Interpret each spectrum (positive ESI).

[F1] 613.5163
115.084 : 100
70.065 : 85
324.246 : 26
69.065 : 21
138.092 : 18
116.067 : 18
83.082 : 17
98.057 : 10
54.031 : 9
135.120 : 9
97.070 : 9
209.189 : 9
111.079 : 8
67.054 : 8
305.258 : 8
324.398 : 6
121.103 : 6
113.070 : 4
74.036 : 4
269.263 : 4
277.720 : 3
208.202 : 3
The ion is C35H69N2O6+. Likely class: Carboxylic acids and derivatives. RT = 29.5 min.
Peak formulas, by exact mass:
- 67.054 = C5H7+
- 70.065 = C4H8N+
- 111.079 = C7H11O+
- 115.084 = C5H11N2O+
- 209.189 = C14H25O+
- 305.258 = C19H33N2O+

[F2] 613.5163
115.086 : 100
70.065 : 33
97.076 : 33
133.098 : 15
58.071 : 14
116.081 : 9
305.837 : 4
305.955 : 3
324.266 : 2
The ion is C35H69N2O6+. RT = 30.6 min.
Peak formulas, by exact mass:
- 70.065 = C4H8N+
- 97.076 = C5H9N2+
- 115.086 = C5H11N2O+
- 133.098 = C5H13N2O2+

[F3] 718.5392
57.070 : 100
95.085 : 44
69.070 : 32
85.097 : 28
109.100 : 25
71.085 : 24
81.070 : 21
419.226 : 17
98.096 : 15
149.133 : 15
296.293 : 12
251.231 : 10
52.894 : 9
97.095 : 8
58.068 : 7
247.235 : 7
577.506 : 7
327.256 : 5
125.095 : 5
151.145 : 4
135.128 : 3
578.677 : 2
The ion is C39H77NO8P+. Likely class: Glycerophospholipids. RT = 33.9 min.
Peak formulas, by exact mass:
- 57.070 = C4H9+
- 69.070 = C5H9+
- 71.085 = C5H11+
- 81.070 = C6H9+
- 95.085 = C7H11+
- 98.096 = C6H12N+
- 109.100 = C8H13+
- 125.095 = C8H13O+
- 149.133 = C11H17+
- 151.145 = C11H19+
- 296.293 = C19H38NO+

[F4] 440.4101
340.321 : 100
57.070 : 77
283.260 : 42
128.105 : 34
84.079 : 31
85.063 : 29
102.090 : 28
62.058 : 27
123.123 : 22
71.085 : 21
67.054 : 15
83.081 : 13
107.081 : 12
C27H54NO3+; most likely C27H53NO3 as [M+H]+. No structure assigned. RT = 30.7 min.
Candidates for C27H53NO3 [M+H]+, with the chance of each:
- 0.20 CCCCCCCCCCCCCCCC(=O)OCCN1C(C)(C)CC(O)CC1(C)C (in silico)
- 0.80 something else
Peak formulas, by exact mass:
- 57.070 = C4H9+
- 62.058 = C2H8NO+
- 67.054 = C5H7+
- 71.085 = C5H11+
- 84.079 = C5H10N+
- 85.063 = C5H9O+
- 102.090 = C5H12NO+
- 128.105 = C7H14NO+
- 283.260 = C18H35O2+ (C9H19NO lost)
- 340.321 = C21H42NO2+ (C6H12O lost)

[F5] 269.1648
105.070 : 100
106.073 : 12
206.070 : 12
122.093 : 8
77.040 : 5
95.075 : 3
C17H21N2O+; most likely C17H20N2O as [M+H]+. No structure assigned. Likely class: Benzene and substituted derivatives. RT = 34.2 min.
Candidates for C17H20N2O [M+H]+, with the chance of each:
- 0.13 1,3-Diphenethylurea, O=C(NCCc1ccccc1)NCCc1ccccc1
- 0.87 something else
Peak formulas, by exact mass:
- 77.040 = C6H5+ (C11H16N2O lost)
- 105.070 = C8H9+ (C9H12N2O lost)

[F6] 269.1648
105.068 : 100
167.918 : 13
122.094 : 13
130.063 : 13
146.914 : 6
C17H21N2O+; most likely C17H20N2O as [M+H]+. No structure assigned. Likely class: Benzene and substituted derivatives. RT = 39.5 min.
Candidates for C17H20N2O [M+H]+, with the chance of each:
- 0.26 1,3-Diphenethylurea, O=C(NCCc1ccccc1)NCCc1ccccc1
- 0.74 something else
Peak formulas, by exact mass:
- 105.068 = C8H9+ (C9H12N2O lost)
- 122.094 = C8H12N+ (C9H9NO lost)
- 130.063 = C9H8N+ (C8H13NO lost)

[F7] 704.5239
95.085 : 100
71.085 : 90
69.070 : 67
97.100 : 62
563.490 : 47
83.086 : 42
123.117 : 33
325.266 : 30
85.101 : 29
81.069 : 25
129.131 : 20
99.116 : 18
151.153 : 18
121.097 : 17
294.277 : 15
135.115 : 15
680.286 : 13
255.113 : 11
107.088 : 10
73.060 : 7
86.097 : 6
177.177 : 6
The ion is C38H75NO8P+. Likely class: Glycerophospholipids. RT = 34.1 min.
Peak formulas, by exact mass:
- 69.070 = C5H9+
- 71.085 = C5H11+
- 81.069 = C6H9+
- 83.086 = C6H11+
- 85.101 = C6H13+
- 86.097 = C5H12N+
- 95.085 = C7H11+
- 97.100 = C7H13+
- 99.116 = C7H15+
- 123.117 = C9H15+
- 135.115 = C10H15+
- 294.277 = C19H36NO+

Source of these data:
Sample origin: Streptomyces sp.
Acquired on: 6530A Q-TOF LC/MS
Strain: KL118A
Latitude and longitude as deposited: 18.06 N, 89.48 W
Title: Mexican Actinobacterial Isolates
Accession: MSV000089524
